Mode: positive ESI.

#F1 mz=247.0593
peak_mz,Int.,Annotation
55.017,17.3,C3H3O+
68.997,22.3,C3HO2+
77.039,55.0,C6H5+
91.054,98.0,C7H7+
105.034,22.6,C7H5O+
115.054,100.0,C9H7+
117.069,46.2,C9H9+
123.044,22.5,C7H7O2+
128.062,19.7,C10H8+•
137.024,22.1,
Interpretation: Ion formula probably C13H11O5+. Confidence 0.81. RT 200 s.

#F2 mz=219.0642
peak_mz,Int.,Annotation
107.085,20.0,
115.053,23.3,C9H7+
121.066,13.6,
123.044,16.6,C7H7O2+
135.080,29.2,C9H11O+
145.065,55.4,C10H9O+
163.076,34.1,C10H11O2+
173.059,28.7,C11H9O2+
191.070,100.0,C11H11O3+
219.065,15.3,C12H11O4+ (precursor)
Interpretation: Composition C12H11O4+; not identified further. Confidence 1.00. RT 200 s.

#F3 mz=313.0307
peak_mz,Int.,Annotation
149.021,22.1,C6H6NaO3+
175.114,5.1,
187.000,100.0,
189.013,2.1,
241.021,5.7,
257.043,5.2,
277.125,4.1,
285.030,4.8,
295.016,3.9,
313.031,80.0,C14H10NaO7+ (precursor)
Interpretation: Ion C14H10NaO7+, likely [M+Na]+ of C14H10O7; structure open. Confidence 0.96. RT 201 s.

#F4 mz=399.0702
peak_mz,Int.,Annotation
43.018,39.6,C2H3O+
191.034,42.9,C10H7O4+
287.053,100.0,C15H11O6+
297.078,19.4,
301.072,27.6,C16H13O6+
315.047,41.6,C16H11O7+
325.071,40.6,C18H13O6+
353.063,63.7,C19H13O7+
357.060,27.9,C18H13O8+
381.059,96.5,C20H13O8+
Interpretation: Composition C20H15O9+; not identified further. Confidence 1.00. RT 204 s.

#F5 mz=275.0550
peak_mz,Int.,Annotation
69.034,37.2,C4H5O+
77.039,37.8,C6H5+
91.054,97.2,C7H7+
105.033,31.4,C7H5O+
115.054,100.0,C9H7+
117.070,56.0,
123.044,35.9,C7H7O2+
127.055,42.5,C10H7+
128.062,69.5,C10H8+•
145.065,32.4,C10H9O+
Interpretation: Ion formula probably C14H11O6+. Confidence 0.74. RT 205 s.

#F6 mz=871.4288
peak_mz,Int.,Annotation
173.092,10.6,C7H13N2O3+
285.145,42.4,
303.156,16.7,
457.223,8.2,
475.237,11.5,
569.280,42.4,
587.294,27.3,
759.375,100.0,
853.417,32.6,C39H61N6O15+
871.427,94.7,C39H63N6O16+ (precursor)
Interpretation: Ion C39H63N6O16+, likely [M+H]+ of C39H62N6O16; structure open. Confidence 0.92. RT 214 s.
Candidates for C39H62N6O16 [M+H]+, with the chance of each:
- CC(=O)NC(CCCN(O)C(=O)C=C(C)CCOC(=O)C(CCCN(O)C(=O)C=C(C)CCOC(=O)C(CCCN(O)C(=O)C=C(C)CCO)NC(C)=O)NC(C)=O)C(=O)O (in silico): 22%
- none of these: 78%

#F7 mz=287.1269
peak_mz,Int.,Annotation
67.054,32.7,C5H7+
81.070,19.2,C6H9+
173.025,17.3,
175.039,100.0,C10H7O3+
187.038,28.4,C11H7O3+
199.040,17.3,
205.048,16.9,C11H9O4+
217.049,20.5,C12H9O4+
227.072,16.1,
269.118,20.9,C17H17O3+
Interpretation: Composition C17H19O4+; not identified further. Confidence 0.98. RT 232 s.

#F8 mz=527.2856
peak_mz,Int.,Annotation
72.080,12.8,C4H10N+
136.076,58.1,C8H10NO+
171.148,21.3,C9H19N2O+
199.143,35.2,C10H19N2O2+
235.142,6.3,C13H19N2O2+
312.121,6.8,C18H18NO4+
317.185,9.5,C18H25N2O3+
329.148,100.0,C18H21N2O4+
330.150,9.2,
500.123,8.4,
Interpretation: Ion C28H39N4O6+, likely [M+H]+ of C28H38N4O6; structure open. Confidence 0.99. RT 242 s.
Candidates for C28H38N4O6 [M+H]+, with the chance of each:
- CC(C)C(N)C(=O)NC(C(=O)NC(Cc1ccc(O)cc1)C(=O)NC(Cc1ccccc1)C(=O)O)C(C)C (in silico): 20%
- none of these: 80%

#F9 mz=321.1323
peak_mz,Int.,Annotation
43.018,100.0,C2H3O+
79.054,24.5,C6H7+
81.070,23.9,C6H9+
91.054,18.2,C7H7+
115.054,16.9,C9H7+
163.038,30.4,C9H7O3+
171.080,18.1,C12H11O+
175.039,41.2,C10H7O3+
187.037,26.3,
227.070,30.2,C14H11O3+
Interpretation: Ion formula probably C17H21O6+. Confidence 0.63. RT 244 s.

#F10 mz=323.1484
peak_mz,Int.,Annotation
95.085,4.3,C7H11+
109.101,4.9,C8H13+
175.039,12.0,C10H7O3+
189.054,5.0,C11H9O3+
193.050,5.4,C10H9O4+
203.033,5.9,
259.133,4.9,C16H19O3+
269.117,15.7,C17H17O3+
287.128,100.0,C17H19O4+
305.138,6.7,C17H21O5+
Interpretation: Ion C17H23O6+, likely [M+H]+ of C17H22O6; structure open. Confidence 0.92. RT 247 s.

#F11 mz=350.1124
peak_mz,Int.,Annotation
120.044,36.3,C7H6NO+
130.066,79.5,C9H8N+
147.055,100.0,C8H7N2O+
158.061,76.2,C10H8NO+
173.068,34.0,
176.071,28.2,C10H10NO2+
186.050,21.8,C6H8N3O4+
199.051,73.4,C11H7N2O2+
286.097,21.5,C18H12N3O+
288.111,24.7,C18H14N3O+
Interpretation: Ion C19H16N3O4+, likely [M+H]+ of C19H15N3O4; structure open. Confidence 0.96. RT 248 s.

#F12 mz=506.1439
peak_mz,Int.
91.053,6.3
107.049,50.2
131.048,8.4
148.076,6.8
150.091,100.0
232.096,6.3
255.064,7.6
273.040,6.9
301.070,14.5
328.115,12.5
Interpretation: Unknown. RT 262 s.

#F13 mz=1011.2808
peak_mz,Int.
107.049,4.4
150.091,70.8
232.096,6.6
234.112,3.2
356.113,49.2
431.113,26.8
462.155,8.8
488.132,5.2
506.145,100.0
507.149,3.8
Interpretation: Unassigned. RT 265 s.

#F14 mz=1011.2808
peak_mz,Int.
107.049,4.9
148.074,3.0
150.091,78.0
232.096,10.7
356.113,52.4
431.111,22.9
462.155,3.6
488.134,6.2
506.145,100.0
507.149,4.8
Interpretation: Not annotated. RT 267 s.

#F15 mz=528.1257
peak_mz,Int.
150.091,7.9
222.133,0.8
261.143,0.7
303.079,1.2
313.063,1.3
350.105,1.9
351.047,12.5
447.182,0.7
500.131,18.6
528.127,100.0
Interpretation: Unassigned. RT 269 s.

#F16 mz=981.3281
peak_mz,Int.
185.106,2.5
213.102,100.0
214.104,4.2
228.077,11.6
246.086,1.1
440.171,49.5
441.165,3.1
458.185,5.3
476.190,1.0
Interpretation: Unassigned. RT 271 s.

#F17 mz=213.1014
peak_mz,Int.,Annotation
42.033,60.2,C2H4N+
91.054,32.2,C7H7+
115.056,36.0,
117.057,52.2,C8H7N+•
141.069,45.8,C11H9+
143.072,50.1,C10H9N+•
144.082,33.2,
158.096,38.7,C11H12N+
167.072,100.0,C12H9N+•
168.080,55.2,C12H10N+
Interpretation: Composition C13H13N2O+; not identified further. May be an in-source fragment. Confidence 0.97. RT 272 s.

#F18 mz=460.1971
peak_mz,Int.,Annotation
144.080,2.3,C10H10N+
172.113,2.7,
185.109,15.9,
213.102,100.0,C13H13N2O+
227.121,2.3,
230.094,29.5,C14H14O3+•
242.093,2.7,
396.183,2.7,
424.175,7.5,C25H22N5O2+
442.189,37.4,C25H24N5O3+
Interpretation: Level 3: related to the [M+H]+ ion of Fumiquinazoline a, CC1NC2N(C1=O)c1ccccc1C2(O)CC1C(=O)NC(C)c2nc3ccccc3c(=O)n21, with +CH2 (+14.0157 Da). Likely C25H25N5O4, observed as [M+H]+. Probably one more CH2 (methylated form or homolog); the site is not known. The scaffold is a hypothesis. RT 280 s.

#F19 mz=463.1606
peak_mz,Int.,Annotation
169.075,100.0,C11H9N2+
171.056,12.1,C10H7N2O+
171.091,99.9,C11H11N2+
183.092,61.6,C12H11N2+
185.107,34.4,C12H13N2+
199.086,20.6,C12H11N2O+
211.086,25.1,C13H11N2O+
229.097,95.3,C13H13N2O2+
241.062,11.7,
355.155,13.4,
Interpretation: Ion C24H23N4O6+, likely [M+H]+ of C24H22N4O6; structure open. Confidence 0.97. RT 282 s.

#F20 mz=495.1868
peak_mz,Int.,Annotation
191.082,13.0,C10H11N2O2+
197.107,30.0,C13H13N2+
225.102,26.6,C14H13N2O+
269.128,14.7,C16H17N2O2+
397.167,11.1,C24H21N4O2+
415.176,100.0,
459.166,19.2,C25H23N4O5+
460.174,39.4,C25H24N4O5+•
477.177,8.4,C25H25N4O6+
495.188,86.9,C25H27N4O7+ (precursor)
Interpretation: Ion C25H27N4O7+, likely [M+H]+ of C25H26N4O7; structure open. Confidence 0.95. RT 295 s.

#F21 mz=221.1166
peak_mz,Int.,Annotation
41.038,51.1,C3H5+
43.053,92.9,C3H7+
71.050,60.2,C4H7O+
105.070,72.5,C8H9+
119.085,100.0,C9H11+
123.078,50.3,
135.080,82.8,C9H11O+
157.102,89.9,
161.095,46.6,C11H13O+
175.114,89.2,
Interpretation: Composition C13H17O3+; not identified further. Confidence 0.99. RT 300 s.

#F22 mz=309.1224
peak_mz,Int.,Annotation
77.039,61.8,C6H5+
81.070,7.1,C6H9+
91.051,2.9,
105.034,100.0,C7H5O+
117.057,6.5,
130.066,9.2,
132.082,10.5,
142.066,6.0,
159.091,3.1,
170.059,3.7,
Interpretation: Ion C18H17N2O3+, likely [M+H]+ of C18H16N2O3; structure open. Confidence 0.99. RT 302 s.
Candidates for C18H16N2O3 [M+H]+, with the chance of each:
- N-Benzoyl-L-Tryptophan, O=C(NC(Cc1c[nH]c2ccccc12)C(=O)O)c1ccccc1: 18%
- none of these: 82%

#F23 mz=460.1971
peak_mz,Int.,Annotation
144.078,1.2,
185.108,13.8,C12H13N2+
213.103,100.0,C13H13N2O+
214.105,1.5,
230.093,17.6,
414.192,1.1,C24H24N5O2+
424.178,1.1,C25H22N5O2+
442.186,18.1,C25H24N5O3+
Interpretation: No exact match. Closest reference: Fumiquinazoline a, CC1NC2N(C1=O)c1ccccc1C2(O)CC1C(=O)NC(C)c2nc3ccccc3c(=O)n21 ([M+H]+ 446.1823), shifted by +14.0157 (+CH2). So [M+H]+ of C25H25N5O4. Most simply one more CH2 (methylated form or homolog), position undetermined. The scaffold is a hypothesis. RT 303 s.

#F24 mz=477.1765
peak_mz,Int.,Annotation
185.107,5.9,C12H13N2+
213.102,60.4,C13H13N2O+
229.060,14.3,C12H9N2O3+
241.060,11.7,C13H9N2O3+
243.113,33.4,C14H15N2O2+
271.108,100.0,C15H15N2O3+
369.171,17.6,
397.165,22.8,
441.154,9.8,C25H21N4O4+
459.165,27.3,C25H23N4O5+
Interpretation: Ion C25H25N4O6+, likely [M+H]+ of C25H24N4O6; structure open. Confidence 0.99. RT 308 s.
Candidates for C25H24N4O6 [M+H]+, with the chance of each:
- CC(=O)c1nc2ccccc2c(=O)n1C(CC1(O)c2ccccc2N2C(=O)C(C)(C)NC21)C(=O)O: 23%
- none of these: 77%

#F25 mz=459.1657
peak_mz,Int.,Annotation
168.082,13.6,
182.096,18.3,C13H12N+
183.092,100.0,C12H11N2+
185.107,73.4,C12H13N2+
197.108,22.1,C13H13N2+
199.123,23.9,C13H15N2+
213.102,25.7,C13H13N2O+
225.103,27.3,C14H13N2O+
241.059,13.3,C13H9N2O3+
243.113,82.0,C14H15N2O2+
Interpretation: Ion formula probably C25H23N4O5+. Confidence 0.74. Co-elutes with F24, which gives this ion as a fragment: possibly formed in the source. RT 309 s.

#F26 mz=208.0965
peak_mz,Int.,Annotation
44.049,22.2,C2H6N+
69.034,11.8,C4H5O+
72.044,8.0,C3H6NO+
84.044,9.8,C4H6NO+
84.961,21.0,
94.029,19.2,C5H4NO+
112.041,11.1,
113.023,3.6,
140.034,100.0,C6H6NO3+
144.043,7.2,
Interpretation: Composition C11H14NO3+; not identified further. Confidence 0.99. RT 313 s.

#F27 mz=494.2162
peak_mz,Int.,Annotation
137.058,14.6,
171.116,11.2,C13H15+
173.133,14.9,
199.111,89.2,C14H15O+
201.125,14.4,
210.102,14.9,C15H14O+•
227.106,100.0,C15H15O2+
232.096,17.7,C13H14NO3+
245.116,42.1,C15H17O3+
250.108,20.2,C13H16NO4+
Interpretation: Composition C28H32NO7+; not identified further. Confidence 0.91. RT 314 s.

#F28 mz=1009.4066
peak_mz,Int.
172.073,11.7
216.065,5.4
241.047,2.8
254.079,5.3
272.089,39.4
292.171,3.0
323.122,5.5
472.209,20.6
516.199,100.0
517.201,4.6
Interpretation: Unknown. RT 315 s.

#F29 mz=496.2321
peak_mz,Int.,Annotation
150.091,33.4,C9H12NO+
196.096,67.5,C10H14NO3+
227.106,65.9,C15H15O2+
245.116,62.7,C15H17O3+
255.138,32.9,C17H19O2+
265.121,31.5,C18H17O2+
283.133,67.6,C18H19O3+
460.212,76.4,C28H30NO5+
478.221,100.0,C28H32NO6+
496.233,69.6,C28H34NO7+ (precursor)
Interpretation: Composition C28H34NO7+; not identified further. Confidence 0.92. RT 317 s.

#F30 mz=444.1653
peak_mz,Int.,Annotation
118.065,2.3,
156.060,3.5,
171.091,25.3,C11H11N2+
199.087,100.0,C12H11N2O+
228.076,16.0,C12H10N3O2+
240.077,3.1,
345.131,2.1,
380.155,2.2,
398.009,2.0,
408.145,3.2,
Interpretation: Ion C24H22N5O4+, likely [M+H]+ of C24H21N5O4; structure open. Class: Diazanaphthalenes. Confidence 0.93. RT 319 s.
Candidates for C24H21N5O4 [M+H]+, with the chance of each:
- BRD-K35234321-001-01-9, CC1C(=O)N2c3ccccc3C3(O)CC4C(=O)NC(C)(c5nc6ccccc6c(=O)n54)N1C23: 30%
- CC1NC2N(C1=O)c1ccccc1C21CC2c3nc4ccccc4c(=O)n3C(O1)C(=O)N2C: 4%
- Fumiquinazoline, CC1NC2N(C1=O)c1ccccc1C21CC2C(=O)NC(C)(O1)c1nc3ccccc3c(=O)n12: 3%
- none of these: 63%

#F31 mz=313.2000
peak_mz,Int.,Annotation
41.038,31.2,C3H5+
55.053,42.8,C4H7+
67.054,44.9,C5H7+
68.997,23.8,C3HO2+
69.034,81.8,C4H5O+
69.069,59.8,C5H9+
81.070,100.0,C6H9+
83.013,38.1,C4H3O2+
95.086,37.0,C7H11+
125.024,25.7,C6H5O3+
Interpretation: Ion C17H29O5+, likely [M+H]+ of C17H28O5; structure open. Confidence 0.95. RT 325 s.

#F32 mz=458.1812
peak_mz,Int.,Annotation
143.074,2.4,
144.080,11.9,C10H10N+
157.089,2.7,
168.081,7.0,C12H10N+
181.100,3.6,
185.107,100.0,C12H13N2+
213.104,26.0,
228.075,2.4,C12H10N3O2+
240.072,2.5,C8H10N5O4+
300.114,3.1,
Interpretation: Level 3: related to the [M+H]+ ion of BRD-K35234321-001-01-9, CC1C(=O)N2c3ccccc3C3(O)CC4C(=O)NC(C)(c5nc6ccccc6c(=O)n54)N1C23, with +CH2 (+14.0157 Da). So [M+H]+ of C25H23N5O4. Likely change: one more CH2 (methylated form or homolog). The link is tentative. RT 340 s.

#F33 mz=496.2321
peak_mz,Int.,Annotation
93.070,25.7,C7H9+
107.048,23.8,
119.047,22.6,
143.083,28.0,
150.092,82.0,C9H12NO+
157.100,25.4,C12H13+
171.117,37.4,C13H15+
173.130,39.4,
199.112,100.0,C14H15O+
227.106,64.4,C15H15O2+
Interpretation: Composition C28H34NO7+; not identified further. Confidence 0.91. RT 342 s.

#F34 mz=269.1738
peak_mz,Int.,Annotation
55.054,38.5,C4H7+
67.053,39.5,C5H7+
69.070,70.9,C5H9+
83.011,33.8,
97.065,34.3,C6H9O+
111.045,62.6,
135.117,34.9,C10H15+
141.055,81.3,C7H9O3+
153.053,81.4,
251.162,100.0,C15H23O3+
Interpretation: Ion C15H25O4+, likely [M+H]+ of C15H24O4; structure open. Confidence 0.99. RT 343 s.
Candidates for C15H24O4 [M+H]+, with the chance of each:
- CCCCCCCC(O)Cc1cc(O)c(C)c(=O)o1 (in silico): 14%
- 4-hydroxy-6-(7-hydroxy-7-methyloctyl)-3-methylpyran-2-one, Cc1c(O)cc(CCCCCCC(C)(C)O)oc1=O: 12%
- none of these: 74%

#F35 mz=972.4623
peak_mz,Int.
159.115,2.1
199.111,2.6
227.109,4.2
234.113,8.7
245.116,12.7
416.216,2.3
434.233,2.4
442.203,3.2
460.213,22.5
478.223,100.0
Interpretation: No confident match or formula. RT 347 s.

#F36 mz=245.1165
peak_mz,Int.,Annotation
93.070,35.2,C7H9+
94.076,24.1,
156.093,25.0,C12H12+•
159.079,26.0,C11H11O+
168.093,25.0,C13H12+•
181.102,27.3,C14H13+
184.089,21.6,
199.111,100.0,C14H15O+
227.105,58.0,C15H15O2+
245.116,85.1,C15H17O3+ (precursor)
Interpretation: Composition C15H17O3+; not identified further. Confidence 1.00. RT 347 s.

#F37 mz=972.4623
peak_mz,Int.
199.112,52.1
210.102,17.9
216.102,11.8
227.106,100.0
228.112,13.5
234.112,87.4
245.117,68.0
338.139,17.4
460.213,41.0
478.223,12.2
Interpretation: No annotation. RT 359 s.

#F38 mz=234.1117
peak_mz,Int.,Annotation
57.071,2.2,
77.040,1.5,
107.049,29.4,C7H7O+
112.015,1.5,
128.071,19.3,C6H10NO2+
139.978,0.8,
184.080,7.9,
184.118,0.6,
203.073,3.3,
234.112,100.0,C13H16NO3+ (precursor)
Interpretation: Composition C13H16NO3+; not identified further. Confidence 0.99. RT 362 s.

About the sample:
Species: Penicillium atrosanguineum
Mass spectrometer: 6545 Q-TOF LC/MS
Preparation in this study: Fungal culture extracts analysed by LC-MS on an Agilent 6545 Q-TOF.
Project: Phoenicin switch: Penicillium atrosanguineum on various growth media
